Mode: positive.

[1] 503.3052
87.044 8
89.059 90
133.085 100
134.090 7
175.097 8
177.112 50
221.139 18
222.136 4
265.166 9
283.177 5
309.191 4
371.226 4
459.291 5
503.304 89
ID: undecaethylene glycol, C22H46O12, [M+H]+, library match (level 2). SMILES OCCOCCOCCOCCOCCOCCOCCOCCOCCOCCOCCO. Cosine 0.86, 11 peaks. Observed at 2.8 min.
Annotated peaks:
  m/z 503.304 C22H47O12+ precursor
  m/z 177.112 C8H17O4+ (piece *CCOCCOCCOCCO)
  m/z 175.097 C8H15O4+
  m/z 133.085 C6H13O3+ (piece *CCOCCOCCO)
  m/z 87.044 C4H7O2+

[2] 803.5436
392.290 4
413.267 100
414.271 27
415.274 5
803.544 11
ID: Ion formula C48H76NaO8+; adduct and structure open. Observed at 5.1 min.

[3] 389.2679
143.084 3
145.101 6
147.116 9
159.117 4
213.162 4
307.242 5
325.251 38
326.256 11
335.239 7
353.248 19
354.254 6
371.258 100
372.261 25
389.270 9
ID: Ion formula C24H37O4+; adduct and structure open. Observed at 5.2 min.
Annotated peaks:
  m/z 389.270 C24H37O4+ precursor
  m/z 371.258 C24H35O3+ loss of H2O
  m/z 353.248 C24H33O2+ loss of 2 H2O
  m/z 325.251 C23H33O+ loss of CH2O2 + H2O
  m/z 307.242 C23H31+ loss of CH6O4
  m/z 147.116 C11H15+
  m/z 145.101 C11H13+

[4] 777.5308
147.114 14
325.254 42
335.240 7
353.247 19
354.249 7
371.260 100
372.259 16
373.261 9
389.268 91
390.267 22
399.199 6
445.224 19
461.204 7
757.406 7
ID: Ion formula C48H73O8+; adduct and structure open. Likely class: Steroids and steroid derivatives. Observed at 5.2 min.
Annotated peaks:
  m/z 445.224 C25H33O7+
  m/z 399.199 C20H31O8+
  m/z 389.268 C24H37O4+
  m/z 371.260 C24H35O3+
  m/z 353.247 C24H33O2+
  m/z 325.254 C23H33O+

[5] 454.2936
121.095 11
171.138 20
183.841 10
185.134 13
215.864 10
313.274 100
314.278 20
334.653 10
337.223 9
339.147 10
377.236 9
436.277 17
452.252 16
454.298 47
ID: lysophosphatidylethanolamine; LPE 16:0; C21H44NO7P; [M+H]+. Observed at 5.8 min.
Annotated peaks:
  m/z 313.274 C19H37O3+
  m/z 171.138 C10H19O2+

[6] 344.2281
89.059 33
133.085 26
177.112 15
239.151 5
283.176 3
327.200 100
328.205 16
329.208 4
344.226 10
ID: C14H30O8, seen as [M+NH4]+; assigned to heptaethylene glycol, OCCOCCOCCOCCOCCOCCOCCO. Observed at 2.4 min.
Annotated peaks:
  m/z 344.226 C14H34NO8+ precursor
  m/z 327.200 C14H31O8+ loss of NH3
  m/z 177.112 C8H17O4+ (piece *CCOCCOCCOCCO)
  m/z 133.085 C6H13O3+ (piece *CCOCCOCCO)
  m/z 89.059 C4H9O2+ (piece *CCOCCO)
Chance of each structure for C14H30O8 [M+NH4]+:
  heptaethylene glycol, OCCOCCOCCOCCOCCOCCOCCO 0.97
  something else 0.03

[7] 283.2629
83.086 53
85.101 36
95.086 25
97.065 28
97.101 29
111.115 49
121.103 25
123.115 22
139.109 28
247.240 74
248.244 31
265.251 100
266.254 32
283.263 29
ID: Ion formula C18H35O2+; adduct and structure open. Observed at 6.5 min.
Annotated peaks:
  m/z 283.263 C18H35O2+ precursor
  m/z 265.251 C18H33O+ loss of H2O
  m/z 247.240 C18H31+ loss of 2 H2O
  m/z 97.101 C7H13+
  m/z 97.065 C6H9O+
  m/z 95.086 C7H11+
  m/z 85.101 C6H13+
  m/z 83.086 C6H11+

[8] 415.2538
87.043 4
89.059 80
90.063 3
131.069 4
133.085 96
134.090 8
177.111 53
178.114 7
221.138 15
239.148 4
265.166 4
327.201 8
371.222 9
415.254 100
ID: Level 2: Nonaethylene glycol | C18H38O10 | [M+H]+ | OCCOCCOCCOCCOCCOCCOCCOCCOCCO Isomers are not excluded. Observed at 2.6 min.
Annotated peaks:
  m/z 415.254 C18H39O10+ precursor
  m/z 327.201 C14H31O8+ (piece *OCCOCCOCCOCCOCCOCCOCCO)
  m/z 239.148 C10H23O6+ (piece *OCCOCCOCCOCCOCCO)
  m/z 221.138 C10H21O5+ (piece *CCOCCOCCOCCOCCO)
  m/z 177.111 C8H17O4+ (piece *CCOCCOCCOCCO)
  m/z 133.085 C6H13O3+ (piece *CCOCCOCCO)
  m/z 131.069 C6H11O3+
  m/z 89.059 C4H9O2+ (piece *CCOCCO)
  m/z 87.043 C4H7O2+

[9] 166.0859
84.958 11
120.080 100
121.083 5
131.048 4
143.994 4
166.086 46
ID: Phenylalanine, C9H11NO2, [M+H]+, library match (level 2). SMILES O=C(O)C(N)Cc1ccccc1 A positional isomer or stereoisomer could give the same spectrum. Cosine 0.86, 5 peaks. Observed at 0.7 min.
Annotated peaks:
  m/z 166.086 C9H12NO2+ precursor
  m/z 120.080 C8H10N+ loss of CH2O2

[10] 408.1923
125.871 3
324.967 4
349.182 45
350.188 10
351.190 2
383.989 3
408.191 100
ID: Formula only (level 4): C20H26FN3O5, [M+H]+. Observed at 2.6 min.

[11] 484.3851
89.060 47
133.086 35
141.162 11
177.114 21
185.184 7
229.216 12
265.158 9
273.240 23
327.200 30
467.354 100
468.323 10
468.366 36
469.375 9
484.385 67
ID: Ion formula C24H54NO8+; adduct and structure open. Likely class: Organooxygen compounds. Observed at 5.9 min.
Annotated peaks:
  m/z 484.385 C24H54NO8+ precursor
  m/z 467.354 C24H51O8+ loss of NH3
  m/z 327.200 C14H31O8+
  m/z 229.216 C14H29O2+
  m/z 177.114 C11H15NO+•
  m/z 133.086 C6H13O3+
  m/z 89.060 C4H9O2+

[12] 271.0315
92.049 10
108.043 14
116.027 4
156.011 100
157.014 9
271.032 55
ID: Neutral formula C9H10N4O2S2 ([M+H]+); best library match sulfamethizole, SMILES Cc1nnc(NS(=O)(=O)c2ccc(N)cc2)s1. Observed at 2.5 min.
Annotated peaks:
  m/z 271.032 C9H11N4O2S2+ precursor
  m/z 156.011 C6H6NO2S+ (piece *S(=O)(=O)c1ccc(N)cc1)
  m/z 116.027 C3H6N3S+
  m/z 108.043 C6H6NO+
  m/z 92.049 C6H6N+ (piece *c1ccc(N)cc1)

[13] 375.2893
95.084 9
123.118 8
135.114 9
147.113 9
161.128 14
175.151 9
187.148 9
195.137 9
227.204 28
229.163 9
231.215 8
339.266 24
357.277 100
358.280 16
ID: Ion formula C24H39O3+; adduct and structure open. Observed at 6.4 min.
Annotated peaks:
  m/z 357.277 C24H37O2+ loss of H2O
  m/z 339.266 C24H35O+ loss of 2 H2O
  m/z 195.137 C12H19O2+
  m/z 187.148 C14H19+

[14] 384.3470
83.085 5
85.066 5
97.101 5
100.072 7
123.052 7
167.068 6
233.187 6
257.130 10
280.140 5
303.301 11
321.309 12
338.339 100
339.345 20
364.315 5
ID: Ion formula C23H46NO3+; adduct and structure open. Likely class: Carboxylic acids and derivatives. Observed at 7.7 min.
Annotated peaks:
  m/z 338.339 C22H44NO+ loss of CH2O2
  m/z 97.101 C7H13+
  m/z 83.085 C6H11+

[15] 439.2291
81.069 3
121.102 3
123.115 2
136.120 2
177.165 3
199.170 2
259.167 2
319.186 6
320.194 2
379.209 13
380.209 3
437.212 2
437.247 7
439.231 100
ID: Likely formula C21H36O8 ([M+Na]+, ion C21H36NaO8+). Observed at 5.7 min.
Annotated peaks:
  m/z 439.231 C21H36NaO8+ precursor
  m/z 379.209 C19H32NaO6+ loss of C2H4O2
  m/z 319.186 C17H28NaO4+
  m/z 259.167 C15H24NaO2+
  m/z 199.170 C12H23O2+
  m/z 121.102 C9H13+
  m/z 81.069 C6H9+

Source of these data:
Organism or sample type: Homo sapiens
Mass spectrometer: maXis impact HD
Method: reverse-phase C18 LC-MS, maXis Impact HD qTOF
Material: stool (fecal swab)
Extract: 90% ethanol-water
Title: American Gut Phase 1 - Metabolomics
